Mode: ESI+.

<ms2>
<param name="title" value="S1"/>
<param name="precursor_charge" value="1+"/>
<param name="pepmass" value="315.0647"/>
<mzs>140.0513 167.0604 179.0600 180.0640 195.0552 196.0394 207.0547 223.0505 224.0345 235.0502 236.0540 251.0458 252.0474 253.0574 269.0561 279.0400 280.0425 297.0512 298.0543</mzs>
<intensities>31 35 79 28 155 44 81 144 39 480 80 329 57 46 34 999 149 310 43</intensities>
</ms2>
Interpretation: C15H11N2O6+; most likely C15H10N2O6 as [M+H]+. No structure assigned. Eluted at 1.5 min.
Peak formulas, by exact mass: 179.0600: C12H7N2+; 195.0552: C12H7N2O+; 207.0547: C13H7N2O+; 223.0505: C13H7N2O2+; 253.0574: C14H9N2O3+; 297.0512: C15H9N2O5+

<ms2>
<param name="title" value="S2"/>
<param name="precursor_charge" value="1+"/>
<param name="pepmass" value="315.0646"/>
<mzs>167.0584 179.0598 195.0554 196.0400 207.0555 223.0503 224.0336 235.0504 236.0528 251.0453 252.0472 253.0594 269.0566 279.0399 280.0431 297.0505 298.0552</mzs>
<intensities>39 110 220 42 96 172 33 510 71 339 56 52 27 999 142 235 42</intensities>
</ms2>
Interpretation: C15H11N2O6+; most likely C15H10N2O6 as [M+H]+. No structure assigned. Eluted at 1.6 min.
Peak formulas, by exact mass: 179.0598: C12H7N2+; 195.0554: C12H7N2O+; 207.0555: C13H7N2O+; 223.0503: C13H7N2O2+; 253.0594: C14H9N2O3+; 297.0505: C15H9N2O5+

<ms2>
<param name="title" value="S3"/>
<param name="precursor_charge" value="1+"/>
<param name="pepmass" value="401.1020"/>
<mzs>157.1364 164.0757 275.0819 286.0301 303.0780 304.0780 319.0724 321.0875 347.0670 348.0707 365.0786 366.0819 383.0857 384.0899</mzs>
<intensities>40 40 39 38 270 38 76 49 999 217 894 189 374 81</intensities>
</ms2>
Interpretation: C19H17N2O8+; most likely C19H16N2O8 as [M+H]+. No structure assigned. Eluted at 2.0 min.
Peak formulas, by exact mass: 319.0724: C18H11N2O4+; 321.0875: C18H13N2O4+; 347.0670: C19H11N2O5+; 365.0786: C19H13N2O6+; 383.0857: C19H15N2O7+

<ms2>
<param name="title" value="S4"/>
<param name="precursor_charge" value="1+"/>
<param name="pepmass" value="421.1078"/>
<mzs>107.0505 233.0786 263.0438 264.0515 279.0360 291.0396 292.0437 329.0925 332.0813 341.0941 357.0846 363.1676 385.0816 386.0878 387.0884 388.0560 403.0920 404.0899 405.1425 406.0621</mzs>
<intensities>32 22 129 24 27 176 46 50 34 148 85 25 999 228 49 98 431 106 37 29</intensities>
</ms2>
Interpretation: C22H17N2O7+; most likely C22H16N2O7 as [M+H]+. No structure assigned. Eluted at 2.9 min.
Peak formulas, by exact mass: 329.0925: C20H13N2O3+; 341.0941: C21H13N2O3+; 357.0846: C21H13N2O4+; 385.0816: C22H13N2O5+; 403.0920: C22H15N2O6+

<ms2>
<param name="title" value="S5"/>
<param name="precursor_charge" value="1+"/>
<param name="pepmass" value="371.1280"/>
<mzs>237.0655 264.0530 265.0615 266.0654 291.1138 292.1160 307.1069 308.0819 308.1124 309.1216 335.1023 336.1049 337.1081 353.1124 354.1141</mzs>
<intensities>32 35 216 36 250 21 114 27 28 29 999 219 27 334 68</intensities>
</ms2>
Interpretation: Composition C19H19N2O6+; not identified further. Eluted at 3.2 min.
Peak formulas, by exact mass: 265.0615: C15H9N2O3+; 291.1138: C18H15N2O2+; 307.1069: C18H15N2O3+; 335.1023: C19H15N2O4+; 353.1124: C19H17N2O5+

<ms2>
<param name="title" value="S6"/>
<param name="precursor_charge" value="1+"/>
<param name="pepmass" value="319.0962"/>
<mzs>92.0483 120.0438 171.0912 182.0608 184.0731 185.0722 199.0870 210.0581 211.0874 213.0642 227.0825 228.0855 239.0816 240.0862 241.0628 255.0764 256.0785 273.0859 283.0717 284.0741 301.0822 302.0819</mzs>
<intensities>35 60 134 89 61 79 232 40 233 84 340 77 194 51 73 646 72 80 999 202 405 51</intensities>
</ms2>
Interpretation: C15H15N2O6+; most likely C15H14N2O6 as [M+H]+. No structure assigned. Eluted at 3.4 min.
Peak formulas, by exact mass: 120.0438: C7H6NO+; 171.0912: C11H11N2+; 182.0608: C12H8NO+; 184.0731: C12H10NO+; 199.0870: C12H11N2O+; 211.0874: C13H11N2O+; 213.0642: C12H9N2O2+; 227.0825: C13H11N2O2+; 239.0816: C14H11N2O2+; 255.0764: C14H11N2O3+; 273.0859: C14H13N2O4+; 283.0717: C15H11N2O4+; 301.0822: C15H13N2O5+

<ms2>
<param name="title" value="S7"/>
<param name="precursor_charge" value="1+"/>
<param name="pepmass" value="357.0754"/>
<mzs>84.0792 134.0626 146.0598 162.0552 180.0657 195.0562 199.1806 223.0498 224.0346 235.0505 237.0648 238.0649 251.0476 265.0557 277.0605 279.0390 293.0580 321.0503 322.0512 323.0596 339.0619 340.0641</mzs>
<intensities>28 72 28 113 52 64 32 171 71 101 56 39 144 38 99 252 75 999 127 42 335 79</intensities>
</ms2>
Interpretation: C17H13N2O7+; most likely C17H12N2O7 as [M+H]+. No structure assigned. Eluted at 3.5 min.
Peak formulas, by exact mass: 162.0552: C9H8NO2+; 195.0562: C12H7N2O+; 223.0498: C13H7N2O2+; 237.0648: C14H9N2O2+; 277.0605: C16H9N2O3+; 321.0503: C17H9N2O5+; 339.0619: C17H11N2O6+

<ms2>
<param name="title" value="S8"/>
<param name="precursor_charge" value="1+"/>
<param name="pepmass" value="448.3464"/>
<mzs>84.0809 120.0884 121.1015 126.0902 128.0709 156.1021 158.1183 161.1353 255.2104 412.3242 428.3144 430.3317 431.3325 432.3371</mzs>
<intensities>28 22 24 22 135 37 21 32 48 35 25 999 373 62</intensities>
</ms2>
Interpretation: Composition C27H46NO4+; not identified further. Eluted at 4.1 min.
Peak formulas, by exact mass: 128.0709: C6H10NO2+; 255.2104: C19H27+; 430.3317: C27H44NO3+

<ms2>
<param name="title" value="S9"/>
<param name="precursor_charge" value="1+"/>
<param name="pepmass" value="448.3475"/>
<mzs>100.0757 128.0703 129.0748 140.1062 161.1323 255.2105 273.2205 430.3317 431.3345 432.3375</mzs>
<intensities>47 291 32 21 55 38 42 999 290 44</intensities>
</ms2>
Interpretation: Composition C27H46NO4+; not identified further. Class: Steroids and steroid derivatives. Eluted at 4.2 min.
Peak formulas, by exact mass: 100.0757: C5H10NO+; 128.0703: C6H10NO2+; 161.1323: C12H17+; 273.2205: C19H29O+; 430.3317: C27H44NO3+

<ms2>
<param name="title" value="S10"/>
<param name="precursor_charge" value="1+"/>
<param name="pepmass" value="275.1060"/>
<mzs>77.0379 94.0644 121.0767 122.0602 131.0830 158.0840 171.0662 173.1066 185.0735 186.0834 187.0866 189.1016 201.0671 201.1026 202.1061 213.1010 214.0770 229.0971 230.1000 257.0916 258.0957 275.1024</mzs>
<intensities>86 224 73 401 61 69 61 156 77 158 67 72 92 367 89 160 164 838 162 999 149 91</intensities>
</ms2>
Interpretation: C14H15N2O4+; most likely C14H14N2O4 as [M+H]+. No structure assigned. Eluted at 4.2 min.
Peak formulas, by exact mass: 77.0379: C6H5+; 94.0644: C6H8N+; 121.0767: C7H9N2+; 122.0602: C7H8NO+; 131.0830: C10H11+; 173.1066: C11H13N2+; 189.1016: C11H13N2O+; 201.0671: C11H9N2O2+; 201.1026: C12H13N2O+; 213.1010: C13H13N2O+; 229.0971: C13H13N2O2+; 257.0916: C14H13N2O3+; 275.1024: precursor

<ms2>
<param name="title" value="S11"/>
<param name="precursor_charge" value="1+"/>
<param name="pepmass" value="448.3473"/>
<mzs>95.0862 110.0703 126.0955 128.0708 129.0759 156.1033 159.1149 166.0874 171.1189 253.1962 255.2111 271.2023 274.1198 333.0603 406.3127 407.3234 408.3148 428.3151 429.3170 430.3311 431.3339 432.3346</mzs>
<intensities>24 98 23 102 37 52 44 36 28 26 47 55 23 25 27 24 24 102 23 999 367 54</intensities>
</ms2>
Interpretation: Composition C27H46NO4+; not identified further. Eluted at 4.4 min.
Peak formulas, by exact mass: 128.0708: C6H10NO2+; 159.1149: C12H15+; 255.2111: C19H27+; 271.2023: C19H27O+; 430.3311: C27H44NO3+

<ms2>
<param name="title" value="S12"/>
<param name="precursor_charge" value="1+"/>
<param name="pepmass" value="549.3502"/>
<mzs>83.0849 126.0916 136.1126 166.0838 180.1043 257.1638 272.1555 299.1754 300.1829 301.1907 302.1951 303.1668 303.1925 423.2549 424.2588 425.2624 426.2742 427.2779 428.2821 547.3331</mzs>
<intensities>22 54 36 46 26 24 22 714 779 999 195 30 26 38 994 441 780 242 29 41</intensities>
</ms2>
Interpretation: C32H45N4O4+; most likely C32H44N4O4 as [M+H]+. No structure assigned. Eluted at 4.6 min.
Peak formulas, by exact mass: 126.0916: C7H12NO+

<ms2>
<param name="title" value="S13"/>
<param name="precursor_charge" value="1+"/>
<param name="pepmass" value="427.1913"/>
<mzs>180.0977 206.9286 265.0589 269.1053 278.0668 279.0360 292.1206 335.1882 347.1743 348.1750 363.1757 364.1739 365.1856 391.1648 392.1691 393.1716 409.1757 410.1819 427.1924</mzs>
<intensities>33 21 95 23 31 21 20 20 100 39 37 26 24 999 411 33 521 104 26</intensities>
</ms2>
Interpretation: C23H27N2O6+; most likely C23H26N2O6 as [M+H]+. No structure assigned. Eluted at 4.7 min.
Peak formulas, by exact mass: 265.0589: C15H9N2O3+; 347.1743: C22H23N2O2+; 391.1648: C23H23N2O4+; 409.1757: C23H25N2O5+

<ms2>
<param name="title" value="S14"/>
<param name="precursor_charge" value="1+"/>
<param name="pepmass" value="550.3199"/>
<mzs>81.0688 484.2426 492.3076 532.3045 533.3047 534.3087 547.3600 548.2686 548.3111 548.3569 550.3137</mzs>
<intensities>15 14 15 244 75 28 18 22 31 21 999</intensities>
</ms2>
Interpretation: C31H45NNaO6+; most likely C31H45NO6 as [M+Na]+. No structure assigned. Eluted at 6.2 min.
Peak formulas, by exact mass: 532.3045: C31H43NNaO5+
Chance of each structure for C31H45NO6 [M+Na]+: CC(CCC(=O)Nc1ccc(O)c(C(=O)O)c1)C1CCC2C3CCC4CC(O)CCC4(C)C3CC(O)C12C (in silico) (0.14); CC(CCC(=O)Nc1ccc(O)c(C(=O)O)c1)C1CCC2C3C(O)CC4CC(O)CCC4(C)C3CCC12C (0.10); something else (0.76)

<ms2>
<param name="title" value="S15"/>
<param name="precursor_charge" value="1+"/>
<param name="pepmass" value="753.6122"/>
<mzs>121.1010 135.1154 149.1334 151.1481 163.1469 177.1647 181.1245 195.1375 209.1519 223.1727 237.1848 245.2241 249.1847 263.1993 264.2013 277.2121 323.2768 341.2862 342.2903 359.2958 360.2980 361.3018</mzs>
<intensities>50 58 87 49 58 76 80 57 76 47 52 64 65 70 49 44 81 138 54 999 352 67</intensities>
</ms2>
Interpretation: Composition C48H81O6+; not identified further. Eluted at 6.9 min.
Peak formulas, by exact mass: 121.1010: C9H13+; 135.1154: C10H15+; 149.1334: C11H17+; 151.1481: C11H19+; 163.1469: C12H19+; 177.1647: C13H21+; 195.1375: C12H19O2+; 209.1519: C13H21O2+; 237.1848: C15H25O2+; 245.2241: C18H29+; 249.1847: C16H25O2+; 263.1993: C17H27O2+; 277.2121: C18H29O2+; 359.2958: C24H39O2+

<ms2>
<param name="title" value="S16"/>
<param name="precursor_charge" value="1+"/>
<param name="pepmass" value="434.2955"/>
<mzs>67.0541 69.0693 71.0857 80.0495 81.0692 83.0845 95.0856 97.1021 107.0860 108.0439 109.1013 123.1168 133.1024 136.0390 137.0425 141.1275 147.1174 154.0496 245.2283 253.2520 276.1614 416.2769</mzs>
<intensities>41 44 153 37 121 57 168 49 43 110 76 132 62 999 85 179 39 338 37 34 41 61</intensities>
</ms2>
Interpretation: C25H40NO5+; most likely C25H39NO5 as [M+H]+. No structure assigned. Class: Benzene and substituted derivatives. Eluted at 7.3 min.
Peak formulas, by exact mass: 67.0541: C5H7+; 69.0693: C5H9+; 71.0857: C5H11+; 81.0692: C6H9+; 83.0845: C6H11+; 95.0856: C7H11+; 97.1021: C7H13+; 107.0860: C8H11+; 108.0439: C6H6NO+; 109.1013: C8H13+; 123.1168: C9H15+; 136.0390: C7H6NO2+; 141.1275: C9H17O+; 154.0496: C7H8NO3+; 416.2769: C25H38NO4+

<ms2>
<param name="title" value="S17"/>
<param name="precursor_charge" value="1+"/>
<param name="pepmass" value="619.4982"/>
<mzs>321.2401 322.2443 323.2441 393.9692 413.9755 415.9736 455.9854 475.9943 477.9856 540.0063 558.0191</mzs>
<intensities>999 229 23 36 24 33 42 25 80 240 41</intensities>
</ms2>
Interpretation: Composition C36H68NaO6+; not identified further. Eluted at 7.4 min.

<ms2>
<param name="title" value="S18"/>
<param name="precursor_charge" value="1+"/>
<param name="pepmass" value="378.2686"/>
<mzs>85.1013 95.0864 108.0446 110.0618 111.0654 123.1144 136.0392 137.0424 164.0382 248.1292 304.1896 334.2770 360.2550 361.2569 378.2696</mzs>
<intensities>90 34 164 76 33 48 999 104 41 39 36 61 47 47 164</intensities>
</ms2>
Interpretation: C22H36NO4+; most likely C22H35NO4 as [M+H]+. No structure assigned. Eluted at 7.8 min.
Peak formulas, by exact mass: 85.1013: C6H13+; 108.0446: C6H6NO+; 123.1144: C9H15+; 136.0392: C7H6NO2+; 360.2550: C22H34NO3+
Chance of each structure for C22H35NO4 [M+H]+: CCCCCCCCCCCCCCC(=O)Nc1ccc(O)c(C(=O)O)c1 (in silico) (0.15); something else (0.85)

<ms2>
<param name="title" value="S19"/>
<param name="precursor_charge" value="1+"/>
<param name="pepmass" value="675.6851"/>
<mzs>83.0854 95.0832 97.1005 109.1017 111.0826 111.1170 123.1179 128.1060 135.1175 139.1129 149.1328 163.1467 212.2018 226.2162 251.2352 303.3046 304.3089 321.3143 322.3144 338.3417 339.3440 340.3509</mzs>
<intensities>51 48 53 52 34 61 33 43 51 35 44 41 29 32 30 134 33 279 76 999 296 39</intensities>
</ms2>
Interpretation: Composition C44H87N2O2+; not identified further. Class: Fatty Acyls. Eluted at 9.2 min.
Peak formulas, by exact mass: 83.0854: C6H11+; 95.0832: C7H11+; 97.1005: C7H13+; 109.1017: C8H13+; 111.1170: C8H15+; 128.1060: C7H14NO+; 135.1175: C10H15+; 149.1328: C11H17+; 163.1467: C12H19+; 303.3046: C22H39+; 321.3143: C22H41O+; 338.3417: C22H44NO+

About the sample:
Organism or sample type: Homo sapiens
Mass spectrometer: maXis
Preparation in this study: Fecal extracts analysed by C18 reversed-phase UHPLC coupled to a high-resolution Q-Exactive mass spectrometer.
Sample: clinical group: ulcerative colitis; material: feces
Project: IBD Severity Part 2 Human Samples
Tags: Human, IBD, Fecal, Serum
MassIVE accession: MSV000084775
